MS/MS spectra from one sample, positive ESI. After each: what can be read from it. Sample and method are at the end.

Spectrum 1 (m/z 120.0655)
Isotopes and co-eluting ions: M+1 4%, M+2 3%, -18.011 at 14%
55.054 : 54
56.050 : 590 C3H6N+ (CH2O2 + H2O lost)
72.081 : 248
73.084 : 110
74.060 : 999 C3H8NO+ (CH2O2 lost)
74.087 : 51
84.044 : 93 C4H6NO+ (2 H2O lost)
102.055 : 214 C4H8NO2+ (H2O lost)
102.091 : 65
103.054 : 215
Assignment: Likely formula C4H9NO3 ([M+H]+, ion C4H10NO3+). Class: Carboxylic acids and derivatives. RT = 528 s Collision energy 40.
Candidates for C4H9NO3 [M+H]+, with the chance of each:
  threonine, CC(O)C(N)C(=O)O: 0.16
  something else: 0.84

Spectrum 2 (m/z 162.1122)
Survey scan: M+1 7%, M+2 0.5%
60.081 : 325 C3H10N+ (C4H6O3 lost)
85.024 : 16
85.028 : 105 C4H5O2+ (C3H11NO lost)
102.091 : 104 C5H12NO+ (C2H4O2 lost)
103.039 : 484 C4H7O3+ (C3H9N lost)
162.112 : 999 C7H16NO3+ precursor
Assignment: Ion formula C7H16NO3+; adduct and structure open. RT = 593 s Collision energy 40.

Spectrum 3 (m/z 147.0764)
56.050 : 28 C3H6N+ (C2H5NO3 lost)
58.065 : 16
72.081 : 230
73.084 : 44
75.092 : 15
84.044 : 999 C4H6NO+ (CH5NO2 lost)
84.081 : 725
85.028 : 23 C4H5O2+ (CH6N2O lost)
102.055 : 249 C4H8NO2+ (CH3NO lost)
112.112 : 47
113.116 : 19
129.139 : 21
130.050 : 272 C5H8NO3+ (NH3 lost)
130.086 : 192
Assignment: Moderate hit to Glutamine, N=C(O)CCC(N)C(=O)O; C5H10N2O3 as [M+H]+. The formula is firmer than the structure. (Organic acids and derivatives > Carboxylic acids and derivatives). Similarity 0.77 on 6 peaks. RT = 625 s Collision energy 40.

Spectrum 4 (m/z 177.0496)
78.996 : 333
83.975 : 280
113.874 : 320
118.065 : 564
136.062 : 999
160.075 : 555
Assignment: Unknown. RT = 697 s Collision energy 40.

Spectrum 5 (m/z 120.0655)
50.935 : 39
55.055 : 53
56.050 : 521 C3H6N+ (CH2O2 + H2O lost)
72.081 : 296
73.078 : 50
73.084 : 137
74.060 : 999 C3H8NO+ (CH2O2 lost)
81.928 : 43
82.956 : 40
84.022 : 43
84.044 : 63 C4H6NO+ (2 H2O lost)
93.070 : 67
102.055 : 275 C4H8NO2+ (H2O lost)
103.054 : 209
Assignment: Likely formula C4H9NO3 ([M+H]+, ion C4H10NO3+). Class: Carboxylic acids and derivatives. RT = 715 s Collision energy 40.
Candidates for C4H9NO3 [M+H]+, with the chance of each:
  threonine, CC(O)C(N)C(=O)O: 0.36
  3-amino-3-hydroxy-2-methylpropanoic acid, CC(C(=O)O)C(N)O: 0.06
  N-Methylserine, CNC(CO)C(=O)O: 0.04
  Homoserine, NC(CCO)C(=O)O: 0.03
  something else: 0.51

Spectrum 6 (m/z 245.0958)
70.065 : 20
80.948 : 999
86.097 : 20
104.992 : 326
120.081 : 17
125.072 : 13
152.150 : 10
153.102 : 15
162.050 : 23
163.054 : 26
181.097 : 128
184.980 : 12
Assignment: Unassigned. RT = 721 s Collision energy 40.

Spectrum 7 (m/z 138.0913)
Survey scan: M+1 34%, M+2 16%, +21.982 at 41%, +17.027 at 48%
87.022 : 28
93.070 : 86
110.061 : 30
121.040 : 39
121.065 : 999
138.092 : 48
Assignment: No annotation. RT = 787 s Collision energy 40.

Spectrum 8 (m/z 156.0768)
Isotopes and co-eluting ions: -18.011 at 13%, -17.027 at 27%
56.084 : 53
58.065 : 99 C3H8N+ (C3H2N2O2 lost)
72.081 : 200 C4H10N+ (C2N2O2 lost)
73.000 : 49
73.104 : 43
81.045 : 105 C4H5N2+ (C2H5NO2 lost)
83.060 : 77 C4H7N2+ (C2H3NO2 lost)
85.076 : 229 C4H9N2+ (C2HNO2 lost)
87.100 : 52
95.060 : 69 C5H7N2+ (CH3NO2 lost)
110.071 : 999 C5H8N3+ (CH2O2 lost)
110.097 : 88
138.055 : 234
138.066 : 389 C6H8N3O+ (H2O lost)
156.078 : 336 C6H10N3O2+ precursor
Assignment: [M+H]+ of C6H9N3O2: histidine, NC(Cc1c[nH]cn1)C(=O)O, or an isomer much like it. Class: Carboxylic acids and derivatives. RT = 818 s Collision energy 40.
Candidates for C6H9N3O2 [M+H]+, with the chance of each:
  histidine, NC(Cc1c[nH]cn1)C(=O)O: 0.43
  something else: 0.57

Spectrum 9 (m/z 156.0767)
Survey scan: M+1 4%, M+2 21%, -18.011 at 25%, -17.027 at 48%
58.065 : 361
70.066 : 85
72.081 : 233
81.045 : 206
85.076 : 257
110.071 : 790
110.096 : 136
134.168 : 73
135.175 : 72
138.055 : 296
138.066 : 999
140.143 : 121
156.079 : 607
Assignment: Unknown. RT = 1119 s Collision energy 40.

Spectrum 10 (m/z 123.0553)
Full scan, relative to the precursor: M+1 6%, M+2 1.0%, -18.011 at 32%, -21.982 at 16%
78.034 : 11 C5H4N+ (CH3NO lost)
80.049 : 115 C5H6N+ (HNCO lost)
96.044 : 27 C5H6NO+ (HCN lost)
105.070 : 43
106.073 : 59
123.055 : 999 C6H7N2O+ precursor
Assignment: Likely formula C6H6N2O ([M+H]+, ion C6H7N2O+). RT = 1266 s Collision energy 40.
Candidates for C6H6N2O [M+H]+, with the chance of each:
  Nicotinamide, NC(=O)c1cccnc1: 0.48
  Isonicotinamide, NC(=O)c1ccncc1: 0.15
  4H-pyrrolo[1,2-e][1,2,5]oxadiazine, C1=NOc2cccn2C1: 0.03
  something else: 0.34

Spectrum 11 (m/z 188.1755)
57.034 : 121 C3H5O+ (C6H17N3 lost)
57.070 : 381 C4H9+ (C5H13N3O lost)
58.065 : 839 C3H8N+ (C6H14N2O lost)
71.085 : 399 C5H11+ (C4H11N3O lost)
72.081 : 972 C4H10N+ (C5H12N2O lost)
76.076 : 811 C3H10NO+ (C6H12N2 lost)
78.086 : 104
86.096 : 446 C5H12N+ (C4H10N2O lost)
100.076 : 999 C5H10NO+ (C4H12N2 lost)
142.122 : 125 C8H16NO+ (CH6N2 lost)
146.081 : 207
171.149 : 203 C9H19N2O+ (NH3 lost)
188.175 : 169 C9H22N3O+ precursor
Assignment: Ion formula C9H22N3O+; adduct and structure open. RT = 1433 s Collision energy 40.

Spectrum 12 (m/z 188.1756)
57.070 : 355 C4H9+ (C5H13N3O lost)
58.065 : 958 C3H8N+ (C6H14N2O lost)
71.082 : 106
71.085 : 551 C5H11+ (C4H11N3O lost)
71.958 : 103
72.081 : 999 C4H10N+ (C5H12N2O lost)
76.076 : 891 C3H10NO+ (C6H12N2 lost)
84.081 : 121 C5H10N+ (C4H12N2O lost)
86.097 : 558 C5H12N+ (C4H10N2O lost)
91.924 : 109
100.076 : 726 C5H10NO+ (C4H12N2 lost)
109.908 : 134
146.081 : 194
171.149 : 225 C9H19N2O+ (NH3 lost)
183.997 : 143
Assignment: Ion formula C9H22N3O+; adduct and structure open. RT = 1483 s Collision energy 40.

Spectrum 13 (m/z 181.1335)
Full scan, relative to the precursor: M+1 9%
65.931 : 11
83.939 : 12
85.076 : 108 C4H9N2+ (C6H8O lost)
92.905 : 10
97.076 : 51 C5H9N2+ (C5H8O lost)
111.092 : 46 C6H11N2+ (C4H6O lost)
144.038 : 10
153.139 : 999 C9H17N2+ (CO lost)
165.933 : 11
181.134 : 296 C10H17N2O+ precursor
Assignment: Ion formula C10H17N2O+; adduct and structure open. RT = 1504 s Collision energy 40.
Candidates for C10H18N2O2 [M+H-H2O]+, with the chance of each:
  2-(3-cyanopropylamino)-4-methylpentanoic acid, CC(C)CC(NCCCC#N)C(=O)O: 0.28
  something else: 0.72

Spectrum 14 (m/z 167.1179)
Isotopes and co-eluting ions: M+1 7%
60.954 : 16
89.873 : 16
125.072 : 21
139.123 : 999 C8H15N2+ (CO lost)
167.118 : 377 C9H15N2O+ precursor
Assignment: Ion formula C9H15N2O+; adduct and structure open. RT = 1504 s Collision energy 40.

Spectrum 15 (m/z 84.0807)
55.055 : 24 C4H7+ (CH3N lost)
56.050 : 154 C3H6N+ (C2H4 lost)
57.053 : 10
84.081 : 999 C5H10N+ precursor
Assignment: Ion formula C5H10N+; adduct and structure open. Possibly formed in the source. RT = 1505 s Collision energy 40.

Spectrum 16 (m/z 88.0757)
70.065 : 308 C4H8N+ (H2O lost)
71.086 : 150
72.081 : 41
88.076 : 999 C4H10NO+ precursor
Assignment: Likely formula C4H9NO ([M+H]+, ion C4H10NO+). RT = 1506 s Collision energy 40.

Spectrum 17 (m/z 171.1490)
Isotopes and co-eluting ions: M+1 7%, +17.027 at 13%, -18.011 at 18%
55.054 : 108 C4H7+ (C5H12N2O lost)
58.065 : 999 C3H8N+ (C6H11NO lost)
61.989 : 47
72.044 : 510 C3H6NO+ (C6H13N lost)
72.081 : 56 C4H10N+ (C5H9NO lost)
74.024 : 116
83.085 : 140 C6H11+ (C3H8N2O lost)
84.044 : 73 C4H6NO+ (C5H13N lost)
84.081 : 392 C5H10N+ (C4H9NO lost)
89.071 : 508 C3H9N2O+ (C6H10 lost)
95.085 : 53 C7H11+ (C2H8N2O lost)
96.081 : 201 C6H10N+ (C3H9NO lost)
100.076 : 75 C5H10NO+ (C4H9N lost)
130.086 : 332
130.122 : 88 C7H16NO+ (C2H3N lost)
131.050 : 55
153.102 : 81
153.138 : 69 C9H17N2+ (H2O lost)
154.086 : 67
154.123 : 208 C9H16NO+ (NH3 lost)
171.149 : 840 C9H19N2O+ precursor
Assignment: Ion formula C9H19N2O+; adduct and structure open. RT = 1508 s Collision energy 40.

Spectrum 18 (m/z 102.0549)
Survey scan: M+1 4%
60.045 : 583 C2H6NO+ (C2H2O lost)
61.029 : 999 C2H5O2+ (C2H3N lost)
61.040 : 348
61.048 : 268
75.916 : 121
84.081 : 308
85.065 : 119
91.939 : 116
Assignment: Ion formula C4H8NO2+; adduct and structure open. Possibly formed in the source. RT = 1509 s Collision energy 40.

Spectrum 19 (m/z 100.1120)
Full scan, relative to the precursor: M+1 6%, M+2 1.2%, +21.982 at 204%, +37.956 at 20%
55.055 : 795 C4H7+ (C2H7N lost)
56.994 : 37
59.061 : 202
60.045 : 684
67.042 : 47
82.065 : 57
83.086 : 999 C6H11+ (NH3 lost)
84.938 : 47
85.117 : 45
100.112 : 304 C6H14N+ precursor
Assignment: Ion formula C6H14N+; adduct and structure open. Class: Organonitrogen compounds. RT = 1509 s Collision energy 40.

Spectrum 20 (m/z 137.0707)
95.060 : 545 C5H7N2+ (C2H2O lost)
96.044 : 823 C5H6NO+ (C2H3N lost)
121.065 : 512
137.072 : 999 C7H9N2O+ precursor
Assignment: Ion formula C7H9N2O+; adduct and structure open. RT = 1525 s Collision energy 40.

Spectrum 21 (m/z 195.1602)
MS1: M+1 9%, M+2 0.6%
70.065 : 886 C4H8N+ (C6H11N3 lost)
89.060 : 69
93.070 : 52 C7H9+ (C3H10N4 lost)
111.091 : 43 C6H11N2+ (C4H8N2 lost)
112.087 : 717 C5H10N3+ (C5H9N lost)
121.076 : 24
121.089 : 23
123.922 : 17
136.112 : 999 C9H14N+ (CH5N3 lost)
154.097 : 33
159.121 : 16
161.108 : 19
178.134 : 164 C10H16N3+ (NH3 lost)
195.161 : 788 C10H19N4+ precursor
Assignment: Likely formula C10H18N4 ([M+H]+, ion C10H19N4+). RT = 1530 s Collision energy 40.

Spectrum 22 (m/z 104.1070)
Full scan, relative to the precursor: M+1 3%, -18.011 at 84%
58.065 : 102 C3H8N+ dimethyliminium
60.081 : 181 C3H10N+ protonated trimethylamine
63.049 : 5
87.044 : 10
87.100 : 19
88.870 : 9
104.107 : 999 C5H14NO+ precursor
Assignment: Choline, C[N+](C)(C)CCO; C5H14NO, [M]+. No standard was run. Class: Organonitrogen compounds. RT = 1534 s Collision energy 40.
Candidates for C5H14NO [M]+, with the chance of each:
  Choline, C[N+](C)(C)CCO: 0.96
  something else: 0.04

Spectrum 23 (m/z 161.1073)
72.081 : 388 C4H10N+ (C6H3N lost)
74.060 : 312
86.868 : 284
108.886 : 303
144.081 : 999 C10H10N+ (NH3 lost)
153.056 : 324
161.107 : 518 C10H13N2+ precursor
Assignment: Likely formula C10H12N2 ([M+H]+, ion C10H13N2+). RT = 1544 s Collision energy 40.
Candidates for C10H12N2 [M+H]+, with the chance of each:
  Tryptamine, NCCc1c[nH]c2ccccc12: 0.35
  (2-methyl-3H-indol-5-yl)methanamine, CC1=Nc2ccc(CN)cc2C1: 0.05
  Anatabine, C1=CCC(c2cccnc2)NC1: 0.04
  something else: 0.56

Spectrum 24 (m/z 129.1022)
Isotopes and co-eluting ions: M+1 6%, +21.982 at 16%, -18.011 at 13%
60.056 : 97
69.070 : 56 C5H9+ (CH4N2O lost)
72.045 : 32
72.081 : 348 C4H10N+ (C2H3NO lost)
86.060 : 58 C4H8NO+ (C2H5N lost)
86.096 : 999 C5H12N+ (HNCO lost)
90.055 : 36
97.076 : 13
114.091 : 148
114.103 : 94
Assignment: Ion formula C6H13N2O+; adduct and structure open. RT = 1546 s Collision energy 40.

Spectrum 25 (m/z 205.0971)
99.055 : 999 C4H7N2O+ (C7H6O lost)
107.049 : 570 C7H7O+ (C4H6N2O lost)
136.076 : 582 C8H10NO+ (C3H3NO lost)
142.912 : 381
186.970 : 387
Assignment: Ion formula C11H13N2O2+; adduct and structure open. RT = 1546 s Collision energy 40.

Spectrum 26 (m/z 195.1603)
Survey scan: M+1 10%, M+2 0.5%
70.065 : 931 C4H8N+ (C6H11N3 lost)
89.060 : 61
93.070 : 46 C7H9+ (C3H10N4 lost)
111.092 : 39
112.087 : 652 C5H10N3+ (C5H9N lost)
121.076 : 19
136.112 : 999 C9H14N+ (CH5N3 lost)
154.098 : 29
161.107 : 19
178.134 : 183 C10H16N3+ (NH3 lost)
195.161 : 753 C10H19N4+ precursor
Assignment: Likely formula C10H18N4 ([M+H]+, ion C10H19N4+). RT = 1551 s Collision energy 40.

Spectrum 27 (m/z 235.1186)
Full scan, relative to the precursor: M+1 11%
58.910 : 17
70.065 : 230 C4H8N+ (C7H7N3O2 lost)
82.053 : 67
110.071 : 729 C5H8N3+ (C6H7NO2 lost)
138.066 : 43 C6H8N3O+ (C5H7NO lost)
149.070 : 24
162.102 : 152 C9H12N3+ (C2H3NO2 lost)
166.061 : 119 C7H8N3O2+ (C4H7N lost)
172.897 : 22
202.841 : 23
207.125 : 120 C10H15N4O+ (CO lost)
217.109 : 82 C11H13N4O+ (H2O lost)
235.119 : 999 C11H15N4O2+ precursor
Assignment: Level 2: Cyclo(his-pro) | C11H14N4O2 | [M+H]+ | n1c[nH]c(CC2NC(=O)C3CCCN3C2=O)c1. Belongs to Organic acids and derivatives / Carboxylic acids and derivatives. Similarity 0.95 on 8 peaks. RT = 1555 s Collision energy 40.

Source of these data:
Species: Mus musculus
Acquired on: Thermo Q Exactive Orbitrap
Extract: 80% methanol
Material: T cells
Run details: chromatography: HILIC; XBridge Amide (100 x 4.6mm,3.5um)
